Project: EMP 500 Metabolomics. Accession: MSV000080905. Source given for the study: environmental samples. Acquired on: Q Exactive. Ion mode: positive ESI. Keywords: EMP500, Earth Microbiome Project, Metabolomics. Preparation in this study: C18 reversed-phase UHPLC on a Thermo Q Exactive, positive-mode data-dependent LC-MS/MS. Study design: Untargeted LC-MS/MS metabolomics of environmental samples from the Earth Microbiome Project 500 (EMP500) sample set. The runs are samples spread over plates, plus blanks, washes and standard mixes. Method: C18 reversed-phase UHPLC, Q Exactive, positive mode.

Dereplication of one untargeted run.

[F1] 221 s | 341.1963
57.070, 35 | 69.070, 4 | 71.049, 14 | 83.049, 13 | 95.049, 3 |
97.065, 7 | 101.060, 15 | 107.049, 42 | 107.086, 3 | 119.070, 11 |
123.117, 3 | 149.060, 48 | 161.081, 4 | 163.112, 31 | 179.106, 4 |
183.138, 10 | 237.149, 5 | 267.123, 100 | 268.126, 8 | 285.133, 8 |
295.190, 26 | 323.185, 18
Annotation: Ion formula C18H29O6+; adduct and structure open. Class: Benzene and substituted derivatives. (p = 1.00).
Peaks: 57.070: C4H9+ | 69.070: C5H9+ | 71.049: C4H7O+ | 83.049: C5H7O+ | 97.065: C6H9O+ | 101.060: C5H9O2+ | 107.049: C7H7O+ | 119.070: C5H11O3+ | 149.060: C9H9O2+ | 161.081: C7H13O4+ | 163.112: C11H15O+ | 183.138: C11H19O2+ | 237.149: C14H21O3+ | 267.123: C14H19O5+ (loss of C4H10O) | 285.133: C14H21O6+ (loss of C4H8) | 295.190: C17H27O4+ (loss of CH2O2) | 323.185: C18H27O5+ (loss of H2O)

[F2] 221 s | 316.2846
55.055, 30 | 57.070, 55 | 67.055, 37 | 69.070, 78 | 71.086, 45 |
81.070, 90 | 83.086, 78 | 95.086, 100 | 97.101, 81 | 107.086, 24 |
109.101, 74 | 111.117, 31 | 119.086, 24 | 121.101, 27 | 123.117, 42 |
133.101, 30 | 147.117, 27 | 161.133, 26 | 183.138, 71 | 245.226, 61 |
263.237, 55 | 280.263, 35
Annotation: Ion formula C18H38NO3+; adduct and structure open. (p = 1.00).
Peaks: 55.055: C4H7+ | 57.070: C4H9+ | 67.055: C5H7+ | 69.070: C5H9+ | 71.086: C5H11+ | 81.070: C6H9+ | 83.086: C6H11+ | 95.086: C7H11+ | 97.101: C7H13+ | 107.086: C8H11+ | 109.101: C8H13+ | 111.117: C8H15+ | 119.086: C9H11+ | 121.101: C9H13+ | 123.117: C9H15+ | 133.101: C10H13+ | 147.117: C11H15+ | 161.133: C12H17+ | 245.226: C18H29+ (loss of H9NO3) | 263.237: C18H31O+ (loss of 2 H2O + NH3) | 280.263: C18H34NO+ (loss of 2 H2O)

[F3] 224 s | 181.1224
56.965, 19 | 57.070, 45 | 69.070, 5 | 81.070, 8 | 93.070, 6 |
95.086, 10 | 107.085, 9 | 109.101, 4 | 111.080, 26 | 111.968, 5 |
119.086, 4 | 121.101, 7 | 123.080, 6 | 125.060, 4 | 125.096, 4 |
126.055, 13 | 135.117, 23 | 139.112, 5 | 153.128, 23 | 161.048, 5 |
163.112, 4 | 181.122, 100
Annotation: Likely formula C11H16O2 ([M+H]+, ion C11H17O2+). (p = 0.94).
Peaks: 57.070: C4H9+ | 69.070: C5H9+ | 81.070: C6H9+ | 93.070: C7H9+ (loss of C4H8O2) | 95.086: C7H11+ (loss of C4H6O2) | 107.085: C8H11+ (loss of C3H6O2) | 109.101: C8H13+ (loss of C3H4O2) | 111.080: C7H11O+ (loss of C4H6O) | 119.086: C9H11+ (loss of C2H6O2) | 121.101: C9H13+ (loss of C2H4O2) | 123.080: C8H11O+ (loss of C3H6O) | 125.060: C7H9O2+ (loss of C4H8) | 125.096: C8H13O+ (loss of C3H4O) | 135.117: C10H15+ (loss of CH2O2) | 139.112: C9H15O+ (loss of C2H2O) | 153.128: C10H17O+ (loss of CO) | 163.112: C11H15O+ (loss of H2O) | 181.122: C11H17O2+ (precursor)

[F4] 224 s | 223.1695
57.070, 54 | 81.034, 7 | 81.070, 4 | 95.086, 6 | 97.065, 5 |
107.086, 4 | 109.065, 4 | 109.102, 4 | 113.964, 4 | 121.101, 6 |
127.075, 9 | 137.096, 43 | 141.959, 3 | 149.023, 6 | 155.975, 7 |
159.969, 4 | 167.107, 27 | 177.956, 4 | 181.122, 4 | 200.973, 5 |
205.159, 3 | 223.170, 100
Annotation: Likely formula C14H22O2 ([M+H]+, ion C14H23O2+). (p = 0.92).
Peaks: 57.070: C4H9+ | 81.034: C5H5O+ | 81.070: C6H9+ | 95.086: C7H11+ | 97.065: C6H9O+ | 107.086: C8H11+ | 109.065: C7H9O+ | 109.102: C8H13+ | 121.101: C9H13+ | 127.075: C7H11O2+ (loss of C7H12) | 137.096: C9H13O+ (loss of C5H10O) | 167.107: C10H15O2+ (loss of C4H8) | 181.122: C11H17O2+ (loss of C3H6) | 205.159: C14H21O+ (loss of H2O) | 223.170: C14H23O2+ (precursor)

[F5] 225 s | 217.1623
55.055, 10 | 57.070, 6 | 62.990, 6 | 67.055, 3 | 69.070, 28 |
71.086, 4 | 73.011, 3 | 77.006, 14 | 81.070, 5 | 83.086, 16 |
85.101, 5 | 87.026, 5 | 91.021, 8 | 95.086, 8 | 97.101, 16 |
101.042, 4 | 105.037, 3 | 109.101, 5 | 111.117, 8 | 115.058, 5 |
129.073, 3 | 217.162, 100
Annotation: Likely formula C12H24OS ([M+H]+, ion C12H25OS+). (p = 0.94).
Possible structures for C12H24OS [M+H]+ (probability): CCCCCCCCCCCC=S=O (in silico) (10%) | none of these (90%)
Peaks: 55.055: C4H7+ | 57.070: C4H9+ | 62.990: CH3OS+ | 67.055: C5H7+ | 69.070: C5H9+ | 71.086: C5H11+ | 73.011: C3H5S+ | 77.006: C2H5OS+ | 81.070: C6H9+ | 83.086: C6H11+ | 85.101: C6H13+ | 87.026: C4H7S+ | 91.021: C3H7OS+ | 95.086: C7H11+ | 97.101: C7H13+ | 101.042: C5H9S+ | 105.037: C4H9OS+ | 109.101: C8H13+ | 111.117: C8H15+ | 115.058: C6H11S+ | 129.073: C7H13S+ (loss of C5H12O) | 217.162: C12H25OS+ (precursor)

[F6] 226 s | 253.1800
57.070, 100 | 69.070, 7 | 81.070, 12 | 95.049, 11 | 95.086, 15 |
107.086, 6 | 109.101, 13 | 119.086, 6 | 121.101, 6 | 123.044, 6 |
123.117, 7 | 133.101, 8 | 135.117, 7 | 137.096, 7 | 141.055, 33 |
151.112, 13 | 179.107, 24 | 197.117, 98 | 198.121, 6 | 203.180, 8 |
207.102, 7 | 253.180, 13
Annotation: Ion formula C15H25O3+; adduct and structure open. (p = 1.00).
Peaks: 57.070: C4H9+ | 69.070: C5H9+ | 81.070: C6H9+ | 95.049: C6H7O+ | 95.086: C7H11+ | 107.086: C8H11+ | 109.101: C8H13+ | 119.086: C9H11+ | 121.101: C9H13+ | 123.044: C7H7O2+ | 123.117: C9H15+ | 133.101: C10H13+ | 135.117: C10H15+ | 137.096: C9H13O+ | 141.055: C7H9O3+ | 151.112: C10H15O+ | 179.107: C11H15O2+ (loss of C4H10O) | 197.117: C11H17O3+ (loss of C4H8) | 253.180: C15H25O3+ (precursor)

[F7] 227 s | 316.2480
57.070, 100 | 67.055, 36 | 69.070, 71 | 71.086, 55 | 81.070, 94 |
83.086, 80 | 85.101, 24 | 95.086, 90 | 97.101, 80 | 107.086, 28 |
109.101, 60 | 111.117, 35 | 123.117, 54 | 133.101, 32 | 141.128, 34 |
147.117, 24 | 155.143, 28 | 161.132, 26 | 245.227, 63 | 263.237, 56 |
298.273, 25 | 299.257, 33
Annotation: Best ion formula, uncertain: C17H34NO4+. (p = 0.65).
Peaks: 57.070: C4H9+ | 67.055: C5H7+ | 69.070: C5H9+ | 71.086: C5H11+ | 81.070: C6H9+ | 83.086: C6H11+ | 85.101: C6H13+ | 95.086: C7H11+ | 97.101: C7H13+ | 107.086: C8H11+ | 109.101: C8H13+ | 111.117: C8H15+ | 123.117: C9H15+ | 133.101: C10H13+ | 141.128: C9H17O+ | 147.117: C11H15+ | 155.143: C10H19O+ | 161.132: C12H17+

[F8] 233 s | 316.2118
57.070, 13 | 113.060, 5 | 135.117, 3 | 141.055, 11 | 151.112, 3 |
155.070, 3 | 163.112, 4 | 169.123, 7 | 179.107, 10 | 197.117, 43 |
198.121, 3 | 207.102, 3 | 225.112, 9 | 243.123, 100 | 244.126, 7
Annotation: Likely formula C16H26O5 ([M+NH4]+, ion C16H30NO5+). (p = 0.97).
Peaks: 57.070: C4H9+ | 113.060: C6H9O2+ | 141.055: C7H9O3+ | 169.123: C10H17O2+ | 197.117: C11H17O3+ | 243.123: C12H19O5+ (loss of C4H11N)

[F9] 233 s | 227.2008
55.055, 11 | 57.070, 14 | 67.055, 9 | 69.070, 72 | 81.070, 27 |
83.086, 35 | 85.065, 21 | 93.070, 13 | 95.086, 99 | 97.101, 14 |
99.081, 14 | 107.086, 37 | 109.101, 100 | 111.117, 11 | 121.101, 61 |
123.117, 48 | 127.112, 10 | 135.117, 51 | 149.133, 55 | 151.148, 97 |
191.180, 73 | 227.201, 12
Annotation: Likely formula C14H26O2 ([M+H]+, ion C14H27O2+). (p = 0.95).
Peaks: 55.055: C4H7+ | 57.070: C4H9+ | 67.055: C5H7+ | 69.070: C5H9+ | 81.070: C6H9+ | 83.086: C6H11+ | 85.065: C5H9O+ | 93.070: C7H9+ | 95.086: C7H11+ | 97.101: C7H13+ | 99.081: C6H11O+ | 107.086: C8H11+ | 109.101: C8H13+ | 111.117: C8H15+ | 121.101: C9H13+ | 123.117: C9H15+ | 127.112: C8H15O+ | 149.133: C11H17+ (loss of C3H10O2) | 151.148: C11H19+ (loss of C3H8O2) | 191.180: C14H23+ (loss of 2 H2O) | 227.201: C14H27O2+ (precursor)

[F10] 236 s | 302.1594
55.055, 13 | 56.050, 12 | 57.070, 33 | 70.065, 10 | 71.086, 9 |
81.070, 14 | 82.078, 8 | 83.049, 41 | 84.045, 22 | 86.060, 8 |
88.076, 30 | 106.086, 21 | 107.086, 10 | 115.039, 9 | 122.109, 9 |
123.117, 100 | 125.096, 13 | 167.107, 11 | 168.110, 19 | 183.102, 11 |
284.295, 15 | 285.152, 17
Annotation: Ion formula C14H24NO6+; adduct and structure open. (p = 0.96).
Peaks: 55.055: C4H7+ | 56.050: C3H6N+ | 57.070: C4H9+ | 70.065: C4H8N+ | 71.086: C5H11+ | 81.070: C6H9+ | 83.049: C5H7O+ | 84.045: C4H6NO+ | 86.060: C4H8NO+ | 88.076: C4H10NO+ | 106.086: C4H12NO2+ | 107.086: C8H11+ | 115.039: C5H7O3+ | 123.117: C9H15+ | 125.096: C8H13O+ | 167.107: C10H15O2+ | 183.102: C10H15O3+

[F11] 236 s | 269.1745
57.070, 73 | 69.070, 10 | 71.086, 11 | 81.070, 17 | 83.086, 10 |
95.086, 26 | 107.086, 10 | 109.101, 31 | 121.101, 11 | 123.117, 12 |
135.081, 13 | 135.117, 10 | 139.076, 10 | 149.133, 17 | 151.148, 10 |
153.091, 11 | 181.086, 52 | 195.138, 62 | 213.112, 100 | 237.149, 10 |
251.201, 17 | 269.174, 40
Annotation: Likely formula C15H24O4 ([M+H]+, ion C15H25O4+). (p = 0.91).
Possible structures for C15H24O4 [M+H]+ (probability): dimethyl 2-[(3R)-3,7-dimethyloct-6-enylidene]propanedioate, COC(=O)C(=CCC(C)CCC=C(C)C)C(=O)OC (4%) | dimethyl 2,2-bis(3-methylbut-2-enyl)propanedioate, COC(=O)C(CC=C(C)C)(CC=C(C)C)C(=O)OC (4%) | methyl 2-(2,4-ditert-butyl-5-oxofuran-2-yl)acetate, COC(=O)CC1(C(C)(C)C)C=C(C(C)(C)C)C(=O)O1 (4%) | none of these (88%)
Peaks: 57.070: C4H9+ | 69.070: C5H9+ | 71.086: C5H11+ | 81.070: C6H9+ | 83.086: C6H11+ | 95.086: C7H11+ | 107.086: C8H11+ | 109.101: C8H13+ | 121.101: C9H13+ | 123.117: C9H15+ | 135.081: C9H11O+ | 135.117: C10H15+ | 139.076: C8H11O2+ | 149.133: C11H17+ | 151.148: C11H19+ | 153.091: C9H13O2+ | 181.086: C10H13O3+ (loss of C5H12O) | 195.138: C12H19O2+ (loss of C3H6O2) | 213.112: C11H17O4+ (loss of C4H8) | 237.149: C14H21O3+ (loss of CH4O) | 269.174: C15H25O4+ (precursor)

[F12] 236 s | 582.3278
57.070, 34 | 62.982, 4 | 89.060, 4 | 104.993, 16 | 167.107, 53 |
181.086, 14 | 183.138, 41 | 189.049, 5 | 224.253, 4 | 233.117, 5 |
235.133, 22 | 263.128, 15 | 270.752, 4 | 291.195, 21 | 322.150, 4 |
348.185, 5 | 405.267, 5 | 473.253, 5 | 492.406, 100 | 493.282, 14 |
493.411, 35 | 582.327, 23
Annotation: Unknown.

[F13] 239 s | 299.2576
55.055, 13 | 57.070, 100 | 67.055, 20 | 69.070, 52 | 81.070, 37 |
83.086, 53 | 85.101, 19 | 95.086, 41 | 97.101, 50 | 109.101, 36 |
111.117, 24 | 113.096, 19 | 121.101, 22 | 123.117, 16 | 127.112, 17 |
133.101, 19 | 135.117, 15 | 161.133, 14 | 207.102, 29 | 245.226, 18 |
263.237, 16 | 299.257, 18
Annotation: Ion formula C18H35O3+; adduct and structure open. (p = 1.00).
Peaks: 55.055: C4H7+ | 57.070: C4H9+ | 67.055: C5H7+ | 69.070: C5H9+ | 81.070: C6H9+ | 83.086: C6H11+ | 85.101: C6H13+ | 95.086: C7H11+ | 97.101: C7H13+ | 109.101: C8H13+ | 111.117: C8H15+ | 113.096: C7H13O+ | 121.101: C9H13+ | 123.117: C9H15+ | 127.112: C8H15O+ | 133.101: C10H13+ | 135.117: C10H15+ | 161.133: C12H17+ | 245.226: C18H29+ (loss of 3 H2O) | 263.237: C18H31O+ (loss of 2 H2O) | 299.257: C18H35O3+ (precursor)

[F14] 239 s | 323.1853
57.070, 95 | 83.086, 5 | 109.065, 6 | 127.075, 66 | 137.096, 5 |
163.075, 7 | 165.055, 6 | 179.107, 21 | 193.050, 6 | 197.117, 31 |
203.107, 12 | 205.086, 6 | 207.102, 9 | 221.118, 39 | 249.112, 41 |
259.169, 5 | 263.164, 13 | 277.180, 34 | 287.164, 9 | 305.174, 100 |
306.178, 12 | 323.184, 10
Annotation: Likely formula C18H26O5 ([M+H]+, ion C18H27O5+). (p = 0.98).
Peaks: 57.070: C4H9+ | 83.086: C6H11+ | 109.065: C7H9O+ | 127.075: C7H11O2+ | 137.096: C9H13O+ | 163.075: C10H11O2+ | 165.055: C9H9O3+ | 179.107: C11H15O2+ | 193.050: C10H9O4+ | 197.117: C11H17O3+ | 203.107: C13H15O2+ | 205.086: C12H13O3+ | 207.102: C12H15O3+ | 221.118: C13H17O3+ | 249.112: C14H17O4+ (loss of C4H10O) | 259.169: C17H23O2+ (loss of CH2O2 + H2O) | 263.164: C16H23O3+ (loss of C2H4O2) | 277.180: C17H25O3+ (loss of CH2O2) | 287.164: C18H23O3+ (loss of 2 H2O) | 305.174: C18H25O4+ (loss of H2O) | 323.184: C18H27O5+ (precursor)

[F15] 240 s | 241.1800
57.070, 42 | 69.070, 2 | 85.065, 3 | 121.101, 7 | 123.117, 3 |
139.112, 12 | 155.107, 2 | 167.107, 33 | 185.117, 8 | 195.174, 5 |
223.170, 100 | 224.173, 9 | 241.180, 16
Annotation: Ion formula C14H25O3+; adduct and structure open. (p = 1.00).
Peaks: 57.070: C4H9+ | 121.101: C9H13+ | 139.112: C9H15O+ | 167.107: C10H15O2+ (loss of C4H10O) | 185.117: C10H17O3+ (loss of C4H8) | 195.174: C13H23O+ (loss of CH2O2) | 223.170: C14H23O2+ (loss of H2O) | 241.180: C14H25O3+ (precursor)

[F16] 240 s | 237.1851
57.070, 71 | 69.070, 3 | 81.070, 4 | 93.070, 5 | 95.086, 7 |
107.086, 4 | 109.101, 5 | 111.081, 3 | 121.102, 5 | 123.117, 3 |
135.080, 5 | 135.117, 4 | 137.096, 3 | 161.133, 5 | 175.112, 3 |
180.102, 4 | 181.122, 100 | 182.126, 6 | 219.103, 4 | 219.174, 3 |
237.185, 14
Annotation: Ion formula C15H25O2+; adduct and structure open. (p = 1.00).
Peaks: 57.070: C4H9+ | 81.070: C6H9+ | 93.070: C7H9+ | 95.086: C7H11+ | 107.086: C8H11+ | 109.101: C8H13+ | 121.102: C9H13+ | 135.080: C9H11O+ | 135.117: C10H15+ | 161.133: C12H17+ (loss of C3H8O2) | 181.122: C11H17O2+ (loss of C4H8) | 237.185: C15H25O2+ (precursor)

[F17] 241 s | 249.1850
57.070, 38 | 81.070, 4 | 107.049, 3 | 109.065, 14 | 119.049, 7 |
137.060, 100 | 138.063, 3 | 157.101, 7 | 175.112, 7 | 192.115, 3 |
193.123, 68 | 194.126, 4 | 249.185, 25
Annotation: Ion formula C16H25O2+; adduct and structure open. (p = 1.00).
Peaks: 57.070: C4H9+ | 81.070: C6H9+ | 109.065: C7H9O+ | 119.049: C8H7O+ | 137.060: C8H9O2+ | 175.112: C12H15O+ (loss of C4H10O) | 193.123: C12H17O2+ (loss of C4H8) | 249.185: C16H25O2+ (precursor)

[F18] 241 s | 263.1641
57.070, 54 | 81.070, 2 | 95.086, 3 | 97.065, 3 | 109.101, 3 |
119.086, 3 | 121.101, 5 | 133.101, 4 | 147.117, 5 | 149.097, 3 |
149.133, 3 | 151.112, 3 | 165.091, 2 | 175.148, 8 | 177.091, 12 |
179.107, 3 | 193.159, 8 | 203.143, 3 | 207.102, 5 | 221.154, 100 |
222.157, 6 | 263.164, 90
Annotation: Ion formula C16H23O3+; adduct and structure open. (p = 0.99).
Peaks: 57.070: C4H9+ | 121.101: C9H13+ | 147.117: C11H15+ | 175.148: C13H19+ (loss of C3H4O3) | 177.091: C11H13O2+ (loss of C5H10O) | 193.159: C13H21O+ (loss of C3H2O2) | 207.102: C12H15O3+ (loss of C4H8) | 221.154: C14H21O2+ (loss of C2H2O) | 263.164: C16H23O3+ (precursor)

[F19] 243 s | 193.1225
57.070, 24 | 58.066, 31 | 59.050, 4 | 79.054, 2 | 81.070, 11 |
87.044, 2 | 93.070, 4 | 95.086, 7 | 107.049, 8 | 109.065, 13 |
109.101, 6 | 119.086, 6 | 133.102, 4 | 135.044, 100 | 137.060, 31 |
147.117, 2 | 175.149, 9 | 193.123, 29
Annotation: Ion formula C12H17O2+; adduct and structure open. May be an in-source fragment. (p = 1.00).
Peaks: 57.070: C4H9+ | 59.050: C3H7O+ | 81.070: C6H9+ | 93.070: C7H9+ | 95.086: C7H11+ (loss of C5H6O2) | 107.049: C7H7O+ (loss of C5H10O) | 109.065: C7H9O+ (loss of C5H8O) | 109.101: C8H13+ (loss of C4H4O2) | 119.086: C9H11+ (loss of C3H6O2) | 133.102: C10H13+ (loss of C2H4O2) | 135.044: C8H7O2+ (loss of C4H10) | 137.060: C8H9O2+ (loss of C4H8) | 193.123: C12H17O2+ (precursor)

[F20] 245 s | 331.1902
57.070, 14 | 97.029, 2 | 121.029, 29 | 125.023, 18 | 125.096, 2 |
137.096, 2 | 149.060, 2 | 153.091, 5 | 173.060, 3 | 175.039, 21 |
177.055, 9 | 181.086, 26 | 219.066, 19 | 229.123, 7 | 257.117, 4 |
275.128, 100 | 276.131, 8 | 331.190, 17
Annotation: Likely formula C20H26O4 ([M+H]+, ion C20H27O4+). (p = 0.98).
Peaks: 57.070: C4H9+ | 121.029: C7H5O2+ | 125.023: C6H5O3+ | 153.091: C9H13O2+ | 175.039: C10H7O3+ | 177.055: C10H9O3+ | 181.086: C10H13O3+ | 219.066: C12H11O4+ | 229.123: C15H17O2+ | 275.128: C16H19O4+ (loss of C4H8) | 331.190: C20H27O4+ (precursor)

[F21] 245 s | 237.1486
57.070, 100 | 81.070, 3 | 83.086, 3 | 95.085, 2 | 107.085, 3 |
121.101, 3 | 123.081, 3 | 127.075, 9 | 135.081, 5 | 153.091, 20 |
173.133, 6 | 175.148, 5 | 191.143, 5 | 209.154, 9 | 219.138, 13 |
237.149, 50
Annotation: Ion formula C14H21O3+; adduct and structure open. (p = 1.00).
Peaks: 57.070: C4H9+ | 127.075: C7H11O2+ | 135.081: C9H11O+ | 153.091: C9H13O2+ (loss of C5H8O) | 173.133: C13H17+ (loss of CH2O2 + H2O) | 175.148: C13H19+ (loss of CH2O3) | 191.143: C13H19O+ (loss of CH2O2) | 209.154: C13H21O2+ (loss of CO) | 219.138: C14H19O2+ (loss of H2O) | 237.149: C14H21O3+ (precursor)

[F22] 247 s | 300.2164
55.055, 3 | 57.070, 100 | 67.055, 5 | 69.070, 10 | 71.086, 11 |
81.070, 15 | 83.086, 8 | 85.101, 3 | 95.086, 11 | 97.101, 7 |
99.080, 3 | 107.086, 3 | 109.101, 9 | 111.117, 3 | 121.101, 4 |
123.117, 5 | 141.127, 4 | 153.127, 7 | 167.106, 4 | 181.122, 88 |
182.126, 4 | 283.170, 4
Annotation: Likely formula C16H26O4 ([M+NH4]+, ion C16H30NO4+). (p = 0.93).
Peaks: 57.070: C4H9+ | 67.055: C5H7+ | 69.070: C5H9+ | 71.086: C5H11+ | 81.070: C6H9+ | 83.086: C6H11+ | 95.086: C7H11+ | 97.101: C7H13+ | 109.101: C8H13+ | 121.101: C9H13+ | 123.117: C9H15+ | 141.127: C9H17O+ | 153.127: C10H17O+ | 181.122: C11H17O2+

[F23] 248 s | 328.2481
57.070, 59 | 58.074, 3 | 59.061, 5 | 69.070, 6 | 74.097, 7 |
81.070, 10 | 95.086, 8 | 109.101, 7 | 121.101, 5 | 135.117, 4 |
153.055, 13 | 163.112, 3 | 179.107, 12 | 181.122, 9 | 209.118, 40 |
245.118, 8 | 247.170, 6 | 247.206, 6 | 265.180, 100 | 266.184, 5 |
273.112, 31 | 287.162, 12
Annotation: Likely formula C18H30O4 ([M+NH4]+, ion C18H34NO4+). (p = 0.93).
Peaks: 57.070: C4H9+ | 69.070: C5H9+ | 81.070: C6H9+ | 95.086: C7H11+ | 109.101: C8H13+ | 121.101: C9H13+ | 135.117: C10H15+ | 153.055: C8H9O3+ | 179.107: C11H15O2+ | 181.122: C11H17O2+ | 247.170: C16H23O2+ (loss of C2H11NO2) | 247.206: C17H27O+ (loss of CH7NO3) | 265.180: C16H25O3+ (loss of C2H9NO)

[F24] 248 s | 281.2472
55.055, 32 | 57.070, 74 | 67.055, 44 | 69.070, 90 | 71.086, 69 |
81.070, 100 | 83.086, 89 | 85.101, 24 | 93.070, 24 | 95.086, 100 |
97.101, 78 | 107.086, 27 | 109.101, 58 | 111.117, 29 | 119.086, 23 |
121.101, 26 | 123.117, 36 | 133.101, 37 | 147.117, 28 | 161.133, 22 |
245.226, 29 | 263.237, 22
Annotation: Ion formula C18H33O2+; adduct and structure open. Class: Fatty Acyls. (p = 1.00).
Peaks: 55.055: C4H7+ | 57.070: C4H9+ | 67.055: C5H7+ | 69.070: C5H9+ | 71.086: C5H11+ | 81.070: C6H9+ | 83.086: C6H11+ | 85.101: C6H13+ | 93.070: C7H9+ | 95.086: C7H11+ | 97.101: C7H13+ | 107.086: C8H11+ | 109.101: C8H13+ | 111.117: C8H15+ | 119.086: C9H11+ | 121.101: C9H13+ | 123.117: C9H15+ | 133.101: C10H13+ | 147.117: C11H15+ | 245.226: C18H29+ (loss of 2 H2O) | 263.237: C18H31O+ (loss of H2O)

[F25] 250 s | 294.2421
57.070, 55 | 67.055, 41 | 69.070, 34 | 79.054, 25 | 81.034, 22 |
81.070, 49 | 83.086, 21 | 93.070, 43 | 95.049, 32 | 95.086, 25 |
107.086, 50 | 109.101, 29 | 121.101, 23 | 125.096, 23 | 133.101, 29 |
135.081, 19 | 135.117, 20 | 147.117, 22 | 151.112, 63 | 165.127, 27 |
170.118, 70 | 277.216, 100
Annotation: Ion formula C18H32NO2+; adduct and structure open. (p = 0.98).
Peaks: 57.070: C4H9+ | 67.055: C5H7+ | 69.070: C5H9+ | 79.054: C6H7+ | 81.034: C5H5O+ | 81.070: C6H9+ | 83.086: C6H11+ | 93.070: C7H9+ | 95.049: C6H7O+ | 95.086: C7H11+ | 107.086: C8H11+ | 109.101: C8H13+ | 121.101: C9H13+ | 125.096: C8H13O+ | 133.101: C10H13+ | 135.081: C9H11O+ | 135.117: C10H15+ | 147.117: C11H15+ | 151.112: C10H15O+ | 165.127: C11H17O+ | 170.118: C9H16NO2+ | 277.216: C18H29O2+ (loss of NH3)
